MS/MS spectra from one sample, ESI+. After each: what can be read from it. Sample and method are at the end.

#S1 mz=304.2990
Vs [over 70%]: 304.2995 [precursor]. S [30 to 70%]: 91.0542 [C7H7+]. M [10 to 30%]: 212.2373 [C14H30N+ (loss of C7H8)]. W [up to 10%]: 92.0576 / 99.9775 / 111.8857 / 212.0047.
Benzododecinium, CCCCCCCCCCCC[N+](C)(C)Cc1ccccc1 or a close isomer (C21H38N, [M]+). Eluted at 3.9 min.
Candidates for C21H38N [M]+, with the chance of each: Benzododecinium, CCCCCCCCCCCC[N+](C)(C)Cc1ccccc1: 0.96; other: 0.04

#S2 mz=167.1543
Vs [over 70%]: 167.1542 [precursor]. W [up to 10%]: 121.0841 / 125.1073 [C7H13N2+ (loss of C3H6)] / 126.1277 [C8H16N+ (loss of C2H3N)] / 139.1229 [C8H15N2+ (loss of C2H4)] / 150.0916.
Ion formula C10H19N2+; adduct and structure open. Eluted at 4.1 min.

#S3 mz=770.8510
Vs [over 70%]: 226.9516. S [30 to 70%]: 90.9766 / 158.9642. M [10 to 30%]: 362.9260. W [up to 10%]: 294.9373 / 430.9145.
No annotation. Eluted at 4.5 min.

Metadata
Source: Homo sapiens
Mass spectrometer: Q Exactive
Run details: treatment: tobramycin; clinical group: cystic fibrosis; material: sputum; extract: methanol, then water/methanol 4:1; method: HILIC positive DDA Q Exactive
Data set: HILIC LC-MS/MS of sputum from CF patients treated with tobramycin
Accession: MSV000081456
